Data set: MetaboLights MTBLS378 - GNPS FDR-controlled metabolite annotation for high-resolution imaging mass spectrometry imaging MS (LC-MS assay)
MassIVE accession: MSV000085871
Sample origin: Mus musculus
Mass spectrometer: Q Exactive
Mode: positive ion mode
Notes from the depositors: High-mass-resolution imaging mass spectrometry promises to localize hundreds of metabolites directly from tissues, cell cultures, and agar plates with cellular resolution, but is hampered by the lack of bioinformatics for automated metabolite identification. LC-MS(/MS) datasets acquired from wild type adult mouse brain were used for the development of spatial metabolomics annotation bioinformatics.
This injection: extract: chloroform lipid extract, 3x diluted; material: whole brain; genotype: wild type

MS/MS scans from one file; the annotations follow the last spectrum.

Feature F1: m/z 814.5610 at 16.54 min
* 625.5193 -> 1.00 <C41H69O4+>,
* 339.2893 -> 0.28 <C21H39O3+>,
* 673.5101 -> 0.16,
* 184.0734 -> 0.11,
* 599.5037 -> 0.10 <C39H67O4+>,
* 203.1796 -> 0.04 <C15H23+>,
* 269.2267 -> 0.04,
* 313.2736 -> 0.03,
* 361.2733 -> 0.03,
* 386.2762 -> 0.02,
* 672.5083 -> 0.02,
* 387.2803 -> 0.02,
* 629.5413 -> 0.02,
* 385.2723 -> 0.02
Feature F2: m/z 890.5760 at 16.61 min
* 613.5189 -> 1.00 <C40H69O4+>,
* 327.2899 -> 0.24 <C20H39O3+>,
* 184.0735 -> 0.15,
* 722.0208 -> 0.05,
* 688.4061 -> 0.04,
* 823.5610 -> 0.04,
* 99.8875 -> 0.03,
* 221.8057 -> 0.03,
* 246.2745 -> 0.03
Feature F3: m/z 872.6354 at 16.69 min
* 184.0734 -> 1.00,
* 687.6306 -> 0.30,
* 223.9731 -> 0.05,
* 86.0968 -> 0.05 <C5H12N+>,
* 721.9382 -> 0.04,
* 814.5379 -> 0.04,
* 185.0779 -> 0.04,
* 380.4032 -> 0.03,
* 70.0913 -> 0.03
Feature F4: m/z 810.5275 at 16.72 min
* 625.5193 -> 1.00 <C41H69O4+>,
* 184.0734 -> 0.73,
* 339.2894 -> 0.35 <C21H39O3+>,
* 185.0771 -> 0.07,
* 203.1796 -> 0.05 <C15H23+>,
* 186.0780 -> 0.05,
* 374.2689 -> 0.03,
* 269.2265 -> 0.03,
* 265.2526 -> 0.03,
* 361.2734 -> 0.02,
* 95.0861 -> 0.02,
* 88.0399 -> 0.02,
* 669.4749 -> 0.02,
* 81.0705 -> 0.02
Feature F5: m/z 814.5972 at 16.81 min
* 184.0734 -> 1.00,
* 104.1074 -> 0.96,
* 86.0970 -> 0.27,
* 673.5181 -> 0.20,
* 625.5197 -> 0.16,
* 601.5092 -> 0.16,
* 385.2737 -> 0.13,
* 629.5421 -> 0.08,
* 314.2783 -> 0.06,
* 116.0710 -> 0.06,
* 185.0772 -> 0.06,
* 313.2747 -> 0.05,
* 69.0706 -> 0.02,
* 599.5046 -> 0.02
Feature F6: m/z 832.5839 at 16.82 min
* 184.0734 -> 1.00,
* 649.5193 -> 0.99 <C43H69O4+>,
* 236.0294 -> 0.21,
* 185.0773 -> 0.09,
* 576.5063 -> 0.04,
* 339.2898 -> 0.04,
* 186.0780 -> 0.03,
* 265.2516 -> 0.03,
* 81.0703 -> 0.02,
* 95.0859 -> 0.02,
* 109.1012 -> 0.02,
* 93.0703 -> 0.02,
* 133.1012 -> 0.01,
* 621.4883 -> 0.01
Feature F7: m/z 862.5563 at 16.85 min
* 677.5504 -> 1.00 <C45H73O4+>,
* 585.5245 -> 0.33 <C39H69O3+>,
* 184.0732 -> 0.18,
* 339.2877 -> 0.13,
* 649.5178 -> 0.10,
* 236.0296 -> 0.03,
* 207.9985 -> 0.03,
* 602.5198 -> 0.02,
* 71.0860 -> 0.02,
* 349.1567 -> 0.02,
* 812.8768 -> 0.02,
* 376.7532 -> 0.02,
* 413.3047 -> 0.02,
* 288.7948 -> 0.02
Feature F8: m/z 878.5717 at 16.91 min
* 184.0734 -> 1.00,
* 601.5190 -> 0.71 <C39H69O4+>,
* 313.2738 -> 0.15 <C19H37O3+>,
* 695.5007 -> 0.09 <C40H72O7P+>,
* 878.5663 -> 0.07 <C45H85NO13P+ (precursor)>,
* 102.0554 -> 0.05 <C4H8NO2+>,
* 819.4954 -> 0.05,
* 355.0717 -> 0.03,
* 86.0971 -> 0.03,
* 791.4532 -> 0.01
Feature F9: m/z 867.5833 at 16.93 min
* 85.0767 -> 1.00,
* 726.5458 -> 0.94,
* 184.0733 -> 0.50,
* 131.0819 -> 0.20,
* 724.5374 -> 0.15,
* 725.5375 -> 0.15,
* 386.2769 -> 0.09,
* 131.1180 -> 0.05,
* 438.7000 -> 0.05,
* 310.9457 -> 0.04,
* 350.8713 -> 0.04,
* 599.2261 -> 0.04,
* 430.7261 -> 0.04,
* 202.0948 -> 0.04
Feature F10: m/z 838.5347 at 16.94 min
* 697.5195 -> 1.00 <C47H69O4+>,
* 578.5225 -> 0.11,
* 625.5191 -> 0.11 <C41H69O4+>,
* 653.5424 -> 0.09,
* 339.2893 -> 0.05 <C21H39O3+>,
* 184.0734 -> 0.05,
* 116.0709 -> 0.03,
* 93.0704 -> 0.03,
* 385.2736 -> 0.03,
* 95.0861 -> 0.03,
* 387.2884 -> 0.03,
* 105.0704 -> 0.03,
* 91.0547 -> 0.03,
* 119.0857 -> 0.03
Feature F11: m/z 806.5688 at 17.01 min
* 184.0735 -> 1.00,
* 185.0770 -> 0.22,
* 264.2686 -> 0.13 <C18H34N+>,
* 710.5930 -> 0.09,
* 186.0777 -> 0.08,
* 548.5403 -> 0.07 <C36H70NO2+>,
* 530.5296 -> 0.04 <C36H68NO+>,
* 623.5024 -> 0.02
Feature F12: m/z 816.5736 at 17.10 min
* 184.0733 -> 1.00,
* 627.5349 -> 0.91 <C41H71O4+>,
* 675.5228 -> 0.25,
* 239.0953 -> 0.05,
* 631.5596 -> 0.03,
* 634.5200 -> 0.03,
* 722.0812 -> 0.03,
* 240.0946 -> 0.02,
* 121.1008 -> 0.02,
* 167.0559 -> 0.02,
* 550.7667 -> 0.02,
* 225.0427 -> 0.02,
* 761.0513 -> 0.02,
* 70.9568 -> 0.02
Feature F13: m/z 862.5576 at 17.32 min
* 677.5503 -> 1.00 <C45H73O4+>,
* 184.0735 -> 0.26,
* 721.5148 -> 0.17 <C42H74O7P+>,
* 164.0088 -> 0.10,
* 819.4968 -> 0.08,
* 185.0766 -> 0.05,
* 186.0787 -> 0.04,
* 732.5513 -> 0.02,
* 385.2733 -> 0.02,
* 187.0822 -> 0.02,
* 367.3197 -> 0.01,
* 93.0702 -> 0.01,
* 293.2835 -> 0.01,
* 95.0860 -> 0.01
Feature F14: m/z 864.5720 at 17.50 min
* 651.5345 -> 1.00 <C43H71O4+>,
* 679.5639 -> 0.50,
* 116.0710 -> 0.30 <C5H10NO2+>,
* 88.0398 -> 0.11 <C3H6NO2+>,
* 339.2903 -> 0.08,
* 184.0739 -> 0.08,
* 341.3062 -> 0.04,
* 522.5266 -> 0.04,
* 540.5355 -> 0.03,
* 67.0550 -> 0.02,
* 93.0706 -> 0.02,
* 133.1011 -> 0.02,
* 117.0705 -> 0.01,
* 131.0861 -> 0.01
Feature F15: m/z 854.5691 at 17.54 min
* 184.0734 -> 1.00,
* 577.5171 -> 0.24 <C37H69O4+>,
* 854.5654 -> 0.15 <C50H81NO8P+ (precursor)>,
* 576.5620 -> 0.14,
* 671.4976 -> 0.13,
* 756.6228 -> 0.11,
* 264.2679 -> 0.10 <C18H34N+>,
* 795.5034 -> 0.07,
* 669.5724 -> 0.05,
* 574.5508 -> 0.05,
* 594.5703 -> 0.04,
* 722.1762 -> 0.04,
* 575.5586 -> 0.04,
* 265.2728 -> 0.04
Feature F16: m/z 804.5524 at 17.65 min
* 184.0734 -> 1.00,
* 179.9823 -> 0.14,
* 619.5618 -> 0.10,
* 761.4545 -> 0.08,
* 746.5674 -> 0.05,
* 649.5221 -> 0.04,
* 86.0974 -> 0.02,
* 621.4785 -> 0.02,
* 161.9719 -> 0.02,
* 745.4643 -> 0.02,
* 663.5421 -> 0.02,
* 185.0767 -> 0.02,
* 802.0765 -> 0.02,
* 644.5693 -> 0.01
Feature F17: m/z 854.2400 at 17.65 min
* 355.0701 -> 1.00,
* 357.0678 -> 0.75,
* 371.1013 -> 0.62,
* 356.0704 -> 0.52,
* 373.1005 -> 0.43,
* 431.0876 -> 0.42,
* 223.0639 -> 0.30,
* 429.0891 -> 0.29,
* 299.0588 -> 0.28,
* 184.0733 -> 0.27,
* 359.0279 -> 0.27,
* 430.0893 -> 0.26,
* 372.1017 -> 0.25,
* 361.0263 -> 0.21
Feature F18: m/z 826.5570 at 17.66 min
* 184.0732 -> 1.00,
* 641.5511 -> 0.83 <C42H73O4+>,
* 627.5306 -> 0.28,
* 626.5195 -> 0.24,
* 341.3033 -> 0.19,
* 646.6064 -> 0.14,
* 628.5949 -> 0.13,
* 264.2690 -> 0.12 <C18H34N+>,
* 87.0923 -> 0.11,
* 685.5560 -> 0.05,
* 808.6582 -> 0.05,
* 203.1805 -> 0.04,
* 299.8174 -> 0.03,
* 327.7572 -> 0.03
Feature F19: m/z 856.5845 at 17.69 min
* 579.5351 -> 1.00 <C37H71O4+>,
* 184.0734 -> 0.69,
* 357.0674 -> 0.44 <C22H14O3P+>,
* 856.5801 -> 0.34 <C50H83NO8P+ (precursor)>,
* 373.0997 -> 0.24,
* 356.0710 -> 0.24,
* 673.5153 -> 0.21 <C38H74O7P+>,
* 797.5047 -> 0.19,
* 358.0696 -> 0.18,
* 355.0706 -> 0.17,
* 671.5015 -> 0.16,
* 431.0884 -> 0.15 <C21H20O8P+>,
* 361.0252 -> 0.15,
* 372.1038 -> 0.14
Feature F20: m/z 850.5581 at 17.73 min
* 665.5505 -> 1.00 <C44H73O4+>,
* 184.0734 -> 0.29,
* 651.5364 -> 0.22,
* 355.0692 -> 0.13 <C18H13NO7+•>,
* 239.0958 -> 0.07,
* 371.1015 -> 0.06,
* 429.0903 -> 0.06,
* 655.5630 -> 0.05 <C43H75O4+>,
* 299.0616 -> 0.03,
* 225.0435 -> 0.02,
* 385.2726 -> 0.02,
* 359.0281 -> 0.02,
* 167.0555 -> 0.02,
* 590.5628 -> 0.02

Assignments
F1 (814.5610): phosphatidylglycerol (or its isomer BMP); PG 38:5; C44H77O10P; [M+NH4]+.
F2 (890.5760): [M+NH4]+ of PI 37:4, C46H81O13P (rule-based lipid annotation).
F3 (872.6354): Ion C48H91NO10P+, likely [M+H]+ of C48H90NO10P; structure open. Class: Glycerophospholipids. (p = 0.95)
F4 (810.5275): Level 3: PS 38:5 | C44H76NO10P | [M+H]+.
F5 (814.5972): Not annotated.
F6 (832.5839): Lipid: PC 40:7 (C48H82NO8P, [M+H]+).
F7 (862.5563): [M+H]+ of PS 42:7, C48H80NO10P (rule-based lipid annotation).
F8 (878.5717): Level 3: PI 36:3 | C45H81O13P | [M+NH4]+.
F9 (867.5833): Not annotated.
F10 (838.5347): Lipid: PE 44:11 (C49H76NO8P, [M+H]+).
F11 (806.5688): PC 38:6, C46H80NO8P, [M+H]+; phosphatidylcholine by its class-specific fragments.
F12 (816.5736): [M+NH4]+ of PG 38:4, C44H79O10P (rule-based lipid annotation).
F13 (862.5576): Lipid: PS 42:7 (C48H80NO10P, [M+H]+).
F14 (864.5720): PS 42:6, C48H82NO10P, [M+H]+; phosphatidylserine by its class-specific fragments.
F15 (854.5691): PC 42:10, C50H80NO8P, [M+H]+; phosphatidylcholine by its class-specific fragments.
F16 (804.5524): Level 3: PC 38:7 | C46H78NO8P | [M+H]+.
F17 (854.2400): No annotation.
F18 (826.5570): [M+H]+ of PS 39:4, C45H80NO10P (rule-based lipid annotation).
F19 (856.5845): Fragments are those of a phosphatidylcholine. Mass fits PC 42:9, C50H82NO8P, as [M+H]+.
F20 (850.5581): Level 3: PS 41:6 | C47H80NO10P | [M+H]+.
